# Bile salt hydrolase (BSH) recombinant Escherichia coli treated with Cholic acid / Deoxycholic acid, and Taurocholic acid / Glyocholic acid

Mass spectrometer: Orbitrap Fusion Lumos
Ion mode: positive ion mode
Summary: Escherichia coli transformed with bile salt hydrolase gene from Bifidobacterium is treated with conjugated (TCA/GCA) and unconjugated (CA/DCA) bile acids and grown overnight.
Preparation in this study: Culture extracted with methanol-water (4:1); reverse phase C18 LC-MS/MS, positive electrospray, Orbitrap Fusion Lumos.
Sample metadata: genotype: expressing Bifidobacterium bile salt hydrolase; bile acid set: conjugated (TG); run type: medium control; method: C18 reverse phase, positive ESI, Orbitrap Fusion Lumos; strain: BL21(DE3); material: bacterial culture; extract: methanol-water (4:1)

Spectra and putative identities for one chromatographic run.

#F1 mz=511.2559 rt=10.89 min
70.0651,15.5 [C4H8N+] 130.0652,21.7 [C9H8N+]
158.0601,2.0 227.1179,60.7 [C14H15N2O+]
229.1547,15.5 [C11H21N2O3+] 255.1128,100.0 [C15H15N2O2+]
283.1078,61.3 [C16H15N2O3+] 380.1608,24.7 [C21H22N3O4+ (loss of C6H13NO2)]
ID: Ion C27H35N4O6+, likely [M+H]+ of C27H34N4O6; structure open.

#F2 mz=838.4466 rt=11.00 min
155.0815,3.6 183.1491,2.7
185.0920,3.5 337.2234,6.7 [C17H29N4O3+]
365.2184,3.6 429.2135,4.1
457.2088,3.9 577.2972,3.7
793.4244,10.5 [C40H57N8O9+ (loss of CH3NO)] 821.4194,100.0 [C41H57N8O10+ (loss of NH3)]
ID: Ion C41H60N9O10+, likely [M+NH4]+ of C41H56N8O10; structure open.

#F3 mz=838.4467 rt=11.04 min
155.0817,4.7 [C7H11N2O2+] 183.1492,4.0
185.0921,4.3 [C8H13N2O3+] 213.0871,3.7
337.2238,7.0 [C17H29N4O3+] 429.2138,3.7
457.2090,5.1 577.2991,3.4
793.4247,16.3 [C40H57N8O9+ (loss of CH3NO)] 821.4198,100.0 [C41H57N8O10+ (loss of NH3)]
ID: Ion C41H60N9O10+, likely [M+NH4]+ of C41H56N8O10; structure open.

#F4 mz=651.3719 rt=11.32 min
130.0499,4.7 [C5H8NO3+] 147.0763,13.0 [C5H11N2O3+]
152.0565,3.4 227.1027,4.5 [C10H15N2O4+]
244.1292,100.0 [C10H18N3O4+] 309.1809,12.1 [C16H25N2O4+]
408.2500,4.3 [C21H34N3O5+]
ID: Ion C31H51N6O9+, likely [M+H]+ of C31H50N6O9; structure open.

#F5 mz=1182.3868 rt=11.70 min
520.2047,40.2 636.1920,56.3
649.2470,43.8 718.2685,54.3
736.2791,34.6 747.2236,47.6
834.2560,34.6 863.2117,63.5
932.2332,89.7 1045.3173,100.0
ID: Unassigned.

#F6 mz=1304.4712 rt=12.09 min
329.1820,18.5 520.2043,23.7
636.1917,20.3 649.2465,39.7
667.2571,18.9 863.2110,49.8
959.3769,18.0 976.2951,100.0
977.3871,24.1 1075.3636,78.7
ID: Unassigned.

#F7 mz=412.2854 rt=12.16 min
76.0393,9.8 [C2H6NO2+] 158.0812,7.9 [C7H12NO3+]
159.1169,7.2 [C12H15+] 209.1325,13.7 [C16H17+]
213.1638,8.7 [C16H21+ (loss of C10H17NO3)] 227.1431,8.3 [C16H19O+ (loss of C10H19NO2)]
227.1795,6.9 [C17H23+ (loss of C9H15NO3)] 319.2421,21.7 [C24H31+ (loss of C2H7NO3)]
337.2527,48.6 [C24H33O+ (loss of C2H5NO2)] 412.2848,100.0 [C26H38NO3+ precursor]
ID: The ion is C26H38NO3+. Possibly formed in the source.

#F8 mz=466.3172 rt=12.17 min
76.0393,6.7 [C2H6NO2+] 199.1482,6.0 [C15H19+]
209.1325,12.0 [C16H17+] 213.1638,6.5 [C16H21+]
227.1431,8.3 [C16H19O+] 319.2422,17.9 [C24H31+ (loss of C2H13NO6)]
337.2526,39.1 [C24H33O+ (loss of C2H11NO5)] 412.2848,100.0 [C26H38NO3+ (loss of 3 H2O)]
430.2953,35.7 [C26H40NO4+ (loss of 2 H2O)] 448.3058,6.9 [C26H42NO5+ (loss of H2O)]
ID: glycocholic acid, C26H43NO6, [M+H]+, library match (level 2). SMILES CC(CCC(=O)NCC(=O)O)C1CCC2C3C(O)CC4CC(O)CCC4(C)C3CC(O)C12C

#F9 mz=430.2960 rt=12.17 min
76.0393,8.8 [C2H6NO2+] 158.0812,9.0 [C7H12NO3+]
199.1482,8.0 [C15H19+] 209.1326,13.3 [C16H17+]
213.1638,8.3 [C16H21+] 227.1431,8.9 [C16H19O+]
319.2422,22.6 [C24H31+ (loss of C2H9NO4)] 337.2527,44.8 [C24H33O+ (loss of C2H7NO3)]
412.2849,100.0 [C26H38NO3+ (loss of H2O)] 430.2955,33.9 [C26H40NO4+ precursor]
ID: The ion is C26H40NO4+.

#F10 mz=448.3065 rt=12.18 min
76.0393,7.4 [C2H6NO2+] 158.0812,6.8 [C7H12NO3+]
209.1325,13.5 [C16H17+] 213.1638,8.2 [C16H21+]
227.1431,8.9 [C16H19O+] 319.2421,20.5 [C24H31+ (loss of C2H11NO5)]
337.2526,45.0 [C24H33O+ (loss of C2H9NO4)] 412.2848,100.0 [C26H38NO3+ (loss of 2 H2O)]
430.2953,29.0 [C26H40NO4+ (loss of H2O)] 448.3059,9.0 [C26H42NO5+ precursor]
ID: The ion is C26H42NO5+.

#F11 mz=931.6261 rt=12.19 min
199.1483,4.2 [C15H19+] 209.1327,9.5 [C16H17+]
213.1640,4.8 [C16H21+] 227.1432,6.0 [C16H19O+]
319.2423,17.2 [C24H31+] 337.2528,37.1 [C24H33O+]
412.2849,100.0 [C26H38NO3+] 430.2955,69.9 [C26H40NO4+]
448.3061,43.9 [C26H42NO5+] 466.3166,56.5 [C26H44NO6+]
ID: The ion is C52H87N2O12+.

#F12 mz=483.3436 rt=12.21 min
76.0393,5.2 [C2H6NO2+] 209.1325,10.5 [C16H17+]
213.1639,5.6 [C16H21+] 227.1431,7.2 [C16H19O+]
319.2422,16.2 [C24H31+ (loss of C2H16N2O6)] 337.2527,36.8 [C24H33O+ (loss of C2H14N2O5)]
412.2849,100.0 [C26H38NO3+ (loss of H9NO3)] 430.2954,62.5 [C26H40NO4+ (loss of 2 H2O + NH3)]
448.3060,30.5 466.3166,36.0
ID: Level 3: C26H43NO6 | [M+NH4]+ | glycocholic acid or isomer | CC(CCC(=O)NCC(=O)O)C1CCC2C3C(O)CC4CC(O)CCC4(C)C3CC(O)C12C

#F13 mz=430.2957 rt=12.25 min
76.0393,9.5 [C2H6NO2+] 158.0812,9.5 [C7H12NO3+]
199.1482,7.9 [C15H19+] 209.1325,14.7 [C16H17+]
213.1638,9.9 [C16H21+] 227.1431,9.6 [C16H19O+]
319.2421,22.4 [C24H31+ (loss of C2H9NO4)] 337.2526,45.4 [C24H33O+ (loss of C2H7NO3)]
412.2848,100.0 [C26H38NO3+ (loss of H2O)] 430.2953,31.6 [C26H40NO4+ precursor]
ID: The ion is C26H40NO4+.

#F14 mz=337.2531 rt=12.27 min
143.0856,4.9 [C11H11+ (loss of C13H22O)] 157.1012,4.8 [C12H13+ (loss of C12H20O)]
169.1013,4.6 [C13H13+ (loss of C11H20O)] 171.1169,4.7 [C13H15+ (loss of C11H18O)]
183.1169,9.7 [C14H15+ (loss of C10H18O)] 194.1091,5.3
209.1325,53.3 [C16H17+ (loss of C8H16O)] 227.1431,22.7 [C16H19O+ (loss of C8H14)]
319.2420,37.2 [C24H31+ (loss of H2O)] 337.2525,100.0 [C24H33O+ precursor]
ID: Tentative composition C24H33O+. Possibly formed in the source.

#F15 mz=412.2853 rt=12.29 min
76.0393,9.2 [C2H6NO2+] 158.0813,7.5 [C7H12NO3+]
159.1169,6.8 [C12H15+] 199.1483,6.8 [C15H19+]
209.1326,13.8 [C16H17+] 213.1639,8.9 [C16H21+ (loss of C10H17NO3)]
227.1431,8.4 [C16H19O+ (loss of C10H19NO2)] 319.2422,22.3 [C24H31+ (loss of C2H7NO3)]
337.2527,50.2 [C24H33O+ (loss of C2H5NO2)] 412.2848,100.0 [C26H38NO3+ precursor]
ID: The ion is C26H38NO3+. Possibly formed in the source.

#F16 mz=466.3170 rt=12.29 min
76.0393,6.5 [C2H6NO2+] 199.1483,5.5 [C15H19+]
209.1326,12.0 [C16H17+] 213.1639,6.0 [C16H21+]
227.1431,8.9 [C16H19O+] 319.2422,18.1 [C24H31+ (loss of C2H13NO6)]
337.2527,39.6 [C24H33O+ (loss of C2H11NO5)] 412.2849,100.0 [C26H38NO3+ (loss of 3 H2O)]
430.2954,36.2 [C26H40NO4+ (loss of 2 H2O)] 448.3060,7.1 [C26H42NO5+ (loss of H2O)]
ID: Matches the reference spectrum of glycocholic acid. Formula C26H43NO6, ion [M+H]+, structure CC(CCC(=O)NCC(=O)O)C1CCC2C3C(O)CC4CC(O)CCC4(C)C3CC(O)C12C.

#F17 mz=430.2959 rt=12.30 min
76.0393,8.0 [C2H6NO2+] 158.0813,9.2 [C7H12NO3+]
199.1483,8.0 [C15H19+] 209.1326,14.2 [C16H17+]
213.1639,9.4 [C16H21+] 227.1432,10.5 [C16H19O+]
319.2423,22.9 [C24H31+ (loss of C2H9NO4)] 337.2528,45.8 [C24H33O+ (loss of C2H7NO3)]
412.2850,100.0 [C26H38NO3+ (loss of H2O)] 430.2956,32.6 [C26H40NO4+ precursor]
ID: The ion is C26H40NO4+.

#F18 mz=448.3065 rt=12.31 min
76.0393,8.2 [C2H6NO2+] 158.0813,7.2 [C7H12NO3+]
209.1327,12.8 [C16H17+] 213.1639,7.7 [C16H21+]
227.1432,9.5 [C16H19O+] 319.2423,20.3 [C24H31+ (loss of C2H11NO5)]
337.2528,43.0 [C24H33O+ (loss of C2H9NO4)] 412.2851,100.0 [C26H38NO3+ (loss of 2 H2O)]
430.2957,27.0 [C26H40NO4+ (loss of H2O)] 448.3063,9.4 [C26H42NO5+ precursor]
ID: The ion is C26H42NO5+. Class: Steroids and steroid derivatives.

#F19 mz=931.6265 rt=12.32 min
199.1483,3.2 209.1326,8.3 [C16H17+]
213.1638,3.2 227.1431,4.6 [C16H19O+]
319.2422,13.4 [C24H31+] 337.2529,33.5 [C24H33O+]
412.2851,100.0 [C26H38NO3+] 430.2957,60.6 [C26H40NO4+]
448.3062,40.5 [C26H42NO5+] 466.3168,51.4 [C26H44NO6+]
ID: The ion is C52H87N2O12+. Class: Steroids and steroid derivatives.

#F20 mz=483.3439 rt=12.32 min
158.0811,4.9 [C7H12NO3+] 209.1324,9.9 [C16H17+]
213.1638,5.2 [C16H21+] 227.1431,7.4 [C16H19O+]
319.2422,15.2 [C24H31+ (loss of C2H16N2O6)] 337.2528,37.5 [C24H33O+ (loss of C2H14N2O5)]
412.2850,100.0 [C26H38NO3+ (loss of H9NO3)] 430.2957,58.9 [C26H40NO4+ (loss of 2 H2O + NH3)]
448.3062,27.3 466.3167,32.2
ID: Formula C26H43NO6, ion [M+NH4]+. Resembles glycocholic acid (CC(CCC(=O)NCC(=O)O)C1CCC2C3C(O)CC4CC(O)CCC4(C)C3CC(O)C12C) but not peak for peak; possibly an isomer.

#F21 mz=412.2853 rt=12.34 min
76.0393,9.1 [C2H6NO2+] 157.1012,6.4 [C12H13+]
158.0812,8.7 [C7H12NO3+] 199.1482,6.9 [C15H19+]
209.1325,14.4 [C16H17+] 213.1638,8.7 [C16H21+ (loss of C10H17NO3)]
227.1431,9.3 [C16H19O+ (loss of C10H19NO2)] 319.2422,21.4 [C24H31+ (loss of C2H7NO3)]
337.2527,45.2 [C24H33O+ (loss of C2H5NO2)] 412.2848,100.0 [C26H38NO3+ precursor]
ID: The ion is C26H38NO3+. Possibly formed in the source.

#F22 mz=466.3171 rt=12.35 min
76.0393,7.2 [C2H6NO2+] 158.0812,5.2 [C7H12NO3+ (*C(C)CCC(=O)NCC(=O)O)]
209.1325,10.6 [C16H17+] 213.1638,7.0 [C16H21+]
227.1431,8.5 [C16H19O+] 319.2421,19.2 [C24H31+ (loss of C2H13NO6)]
337.2526,43.8 [C24H33O+ (loss of C2H11NO5)] 412.2848,100.0 [C26H38NO3+ (loss of 3 H2O)]
430.2953,32.3 [C26H40NO4+ (loss of 2 H2O)] 448.3058,6.3 [C26H42NO5+ (loss of H2O)]
ID: [M+H]+ of glycocholic acid (C26H43NO6); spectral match. CC(CCC(=O)NCC(=O)O)C1CCC2C3C(O)CC4CC(O)CCC4(C)C3CC(O)C12C Co-elutes with F20, which gives this ion as a fragment: possibly formed in the source.

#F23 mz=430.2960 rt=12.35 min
76.0392,7.7 [C2H6NO2+] 158.0812,8.5 [C7H12NO3+]
199.1482,8.2 [C15H19+] 209.1325,15.2 [C16H17+]
213.1637,9.3 [C16H21+] 227.1431,9.2 [C16H19O+]
319.2421,23.1 [C24H31+ (loss of C2H9NO4)] 337.2527,47.9 [C24H33O+ (loss of C2H7NO3)]
412.2848,100.0 [C26H38NO3+ (loss of H2O)] 430.2954,34.9 [C26H40NO4+ precursor]
ID: The ion is C26H40NO4+.

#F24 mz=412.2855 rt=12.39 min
76.0392,10.8 [C2H6NO2+] 131.0856,5.4 [C10H11+]
158.0811,5.7 [C7H12NO3+] 159.1167,7.2 [C12H15+]
199.1480,7.6 [C15H19+] 209.1324,12.4 [C16H17+]
213.1637,7.5 [C16H21+ (loss of C10H17NO3)] 319.2419,23.7 [C24H31+ (loss of C2H7NO3)]
337.2525,41.9 [C24H33O+ (loss of C2H5NO2)] 412.2847,100.0 [C26H38NO3+ precursor]
ID: The ion is C26H38NO3+. Possibly formed in the source.

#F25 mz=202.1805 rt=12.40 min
57.0699,19.8 [C4H9+ (loss of C7H15NO2)] 62.0601,6.8 [C2H8NO+ (loss of C9H16O)]
71.0855,8.5 [C5H11+ (loss of C6H13NO2)] 72.0444,10.4 [C3H6NO+ (loss of C8H18O)]
156.1748,7.7 [C10H22N+ (loss of CH2O2)] 174.1853,100.0 [C10H24NO+ (loss of CO)]
184.1697,38.5 [C11H22NO+ (loss of H2O)] 202.1802,55.8 [C11H24NO2+ precursor]
ID: Ion C11H24NO2+, likely [M+H]+ of C11H23NO2; structure open.
Ranked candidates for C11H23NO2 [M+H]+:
- 0.19 CCCCCCCCN(C=O)CCO (in silico)
- 0.81 not listed

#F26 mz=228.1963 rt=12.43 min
55.0543,41.6 [C4H7+ (loss of C9H19NO2)] 67.0542,52.8 [C5H7+ (loss of C8H19NO2)]
69.0698,18.7 [C5H9+ (loss of C8H17NO2)] 81.0699,54.3 [C6H9+ (loss of C7H17NO2)]
83.0855,24.8 [C6H11+ (loss of C7H15NO2)] 95.0855,100.0 [C7H11+ (loss of C6H15NO2)]
97.1012,16.8 [C7H13+ (loss of C6H13NO2)] 109.1012,46.1 [C8H13+ (loss of C5H13NO2)]
175.1482,49.9 [C13H19+ (loss of 2 H2O + NH3)] 193.1589,21.9 [C13H21O+ (loss of H2O + NH3)]
ID: The ion is C13H26NO2+.

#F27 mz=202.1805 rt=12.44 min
57.0699,18.4 [C4H9+ (loss of C7H15NO2)] 58.0652,3.3
62.0601,8.4 [C2H8NO+ (loss of C9H16O)] 71.0855,10.4 [C5H11+ (loss of C6H13NO2)]
72.0444,11.9 [C3H6NO+ (loss of C8H18O)] 156.1747,12.0 [C10H22N+ (loss of CH2O2)]
174.1853,100.0 [C10H24NO+ (loss of CO)] 184.1696,35.8 [C11H22NO+ (loss of H2O)]
202.1801,53.7 [C11H24NO2+ precursor]
ID: Ion C11H24NO2+, likely [M+H]+ of C11H23NO2; structure open.
Ranked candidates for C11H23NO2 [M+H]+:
- 0.19 CCCCCCCCN(C=O)CCO (in silico)
- 0.81 not listed

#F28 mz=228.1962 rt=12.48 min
55.0542,52.2 [C4H7+ (loss of C9H19NO2)] 67.0542,59.7 [C5H7+ (loss of C8H19NO2)]
69.0698,25.8 [C5H9+ (loss of C8H17NO2)] 81.0698,56.5 [C6H9+ (loss of C7H17NO2)]
83.0854,34.8 [C6H11+ (loss of C7H15NO2)] 95.0855,100.0 [C7H11+ (loss of C6H15NO2)]
97.1011,18.7 [C7H13+ (loss of C6H13NO2)] 109.1012,61.7 [C8H13+ (loss of C5H13NO2)]
175.1482,61.9 [C13H19+ (loss of 2 H2O + NH3)] 193.1587,28.3 [C13H21O+ (loss of H2O + NH3)]
ID: The ion is C13H26NO2+.

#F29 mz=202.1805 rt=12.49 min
57.0699,17.5 [C4H9+ (loss of C7H15NO2)] 58.0651,2.6
62.0600,8.2 [C2H8NO+ (loss of C9H16O)] 71.0855,11.4 [C5H11+ (loss of C6H13NO2)]
72.0443,13.0 [C3H6NO+ (loss of C8H18O)] 156.1747,10.4 [C10H22N+ (loss of CH2O2)]
174.1853,100.0 [C10H24NO+ (loss of CO)] 184.1696,34.5 [C11H22NO+ (loss of H2O)]
202.1802,49.2 [C11H24NO2+ precursor]
ID: Ion C11H24NO2+, likely [M+H]+ of C11H23NO2; structure open.
Ranked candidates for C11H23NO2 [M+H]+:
- 0.19 CCCCCCCCN(C=O)CCO (in silico)
- 0.81 not listed

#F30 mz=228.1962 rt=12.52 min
55.0542,54.9 [C4H7+ (loss of C9H19NO2)] 67.0542,60.7 [C5H7+ (loss of C8H19NO2)]
69.0698,23.3 [C5H9+ (loss of C8H17NO2)] 81.0698,54.4 [C6H9+ (loss of C7H17NO2)]
83.0855,33.9 [C6H11+ (loss of C7H15NO2)] 95.0855,100.0 [C7H11+ (loss of C6H15NO2)]
97.1011,19.9 [C7H13+ (loss of C6H13NO2)] 109.1012,60.0 [C8H13+ (loss of C5H13NO2)]
175.1482,67.2 [C13H19+ (loss of 2 H2O + NH3)] 193.1588,35.9 [C13H21O+ (loss of H2O + NH3)]
ID: The ion is C13H26NO2+.

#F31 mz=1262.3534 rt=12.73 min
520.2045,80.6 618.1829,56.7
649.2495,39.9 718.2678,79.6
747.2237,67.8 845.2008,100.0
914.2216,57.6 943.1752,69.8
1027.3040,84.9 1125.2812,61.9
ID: Unassigned.

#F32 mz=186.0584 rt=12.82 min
79.0542,1.2 93.0572,28.9 [C6H7N+•]
105.9890,1.2 106.0651,54.7 [C7H8N+ (loss of CH4O2S)]
121.9661,1.6 123.1165,1.5
168.0475,12.6 [C8H10NOS+ (loss of H2O)] 168.8527,1.3
174.9843,1.2 186.0581,100.0 [C8H12NO2S+ precursor]
ID: Ion C8H12NO2S+, likely [M+H]+ of C8H11NO2S; structure open.

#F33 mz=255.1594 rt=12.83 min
57.0698,15.5 [C4H9+ (loss of C10H14O4)] 95.0854,6.3 [C7H11+ (loss of C7H12O4)]
109.1011,19.6 [C8H13+ (loss of C6H10O4)] 137.0960,7.2 [C9H13O+ (loss of C5H10O3)]
139.0753,12.2 [C8H11O2+ (loss of C6H12O2)] 149.1324,10.4 [C11H17+ (loss of C3H6O4)]
151.1481,11.1 [C11H19+ (loss of C3H4O4)] 167.1430,8.3 [C11H19O+ (loss of C3H4O3)]
195.1379,100.0 [C12H19O2+ (loss of C2H4O2)] 255.1591,8.8 [C14H23O4+ precursor]
ID: The ion is C14H23O4+.

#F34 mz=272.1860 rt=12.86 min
57.0699,11.2 [C4H9+] 109.1012,14.4 [C8H13+ (loss of C6H13NO4)]
125.0961,4.2 [C8H13O+ (loss of C6H13NO3)] 137.0961,5.6 [C9H13O+ (loss of C5H13NO3)]
139.0754,8.5 [C8H11O2+ (loss of C6H15NO2)] 149.1325,8.6 [C11H17+ (loss of C3H9NO4)]
151.1481,8.9 [C11H19+ (loss of C3H7NO4)] 167.1430,5.3 [C11H19O+ (loss of C3H7NO3)]
195.1380,100.0 [C12H19O2+ (loss of C2H7NO2)] 255.1592,81.0 [C14H23O4+ (loss of NH3)]
ID: The ion is C14H26NO4+.

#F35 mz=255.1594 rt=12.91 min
57.0699,12.4 [C4H9+ (loss of C10H14O4)] 109.1012,19.0 [C8H13+ (loss of C6H10O4)]
125.0961,5.8 [C8H13O+ (loss of C6H10O3)] 137.0961,8.0 [C9H13O+ (loss of C5H10O3)]
139.0754,11.7 [C8H11O2+ (loss of C6H12O2)] 149.1325,12.3 [C11H17+ (loss of C3H6O4)]
151.1481,10.7 [C11H19+ (loss of C3H4O4)] 167.1431,8.0 [C11H19O+ (loss of C3H4O3)]
195.1379,100.0 [C12H19O2+ (loss of C2H4O2)] 255.1590,10.0 [C14H23O4+ precursor]
ID: The ion is C14H23O4+.

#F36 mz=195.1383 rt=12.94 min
57.0699,81.0 [C4H9+ (loss of C8H10O2)] 67.0542,30.9 [C5H7+ (loss of C7H12O2)]
71.9401,26.1 107.0855,28.8 [C8H11+ (loss of C4H8O2)]
109.1011,100.0 [C8H13+ (loss of C4H6O2)] 111.0804,66.5 [C7H11O+ (loss of C5H8O)]
139.0753,32.4 [C8H11O2+ (loss of C4H8)] 149.1324,66.8 [C11H17+ (loss of CH2O2)]
167.1430,59.0 [C11H19O+ (loss of CO)] 195.1379,57.0 [C12H19O2+ precursor]
ID: The ion is C12H19O2+.

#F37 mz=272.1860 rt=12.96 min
57.0699,7.6 [C4H9+] 109.1011,12.5 [C8H13+ (loss of C6H13NO4)]
139.0754,7.0 [C8H11O2+ (loss of C6H15NO2)] 148.0796,6.8
148.0849,5.3 149.1325,7.6 [C11H17+ (loss of C3H9NO4)]
151.1481,8.6 [C11H19+ (loss of C3H7NO4)] 167.1431,5.6 [C11H19O+ (loss of C3H7NO3)]
195.1380,100.0 [C12H19O2+ (loss of C2H7NO2)] 255.1592,69.2 [C14H23O4+ (loss of NH3)]
ID: The ion is C14H26NO4+.

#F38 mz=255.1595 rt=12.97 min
57.0699,13.5 [C4H9+ (loss of C10H14O4)] 95.0856,5.4 [C7H11+ (loss of C7H12O4)]
109.1012,18.2 [C8H13+ (loss of C6H10O4)] 137.0961,8.4 [C9H13O+ (loss of C5H10O3)]
139.0754,10.8 [C8H11O2+ (loss of C6H12O2)] 149.1325,11.6 [C11H17+ (loss of C3H6O4)]
151.1482,8.5 [C11H19+ (loss of C3H4O4)] 167.1431,7.3 [C11H19O+ (loss of C3H4O3)]
195.1380,100.0 [C12H19O2+ (loss of C2H4O2)] 255.1591,13.6 [C14H23O4+ precursor]
ID: The ion is C14H23O4+.
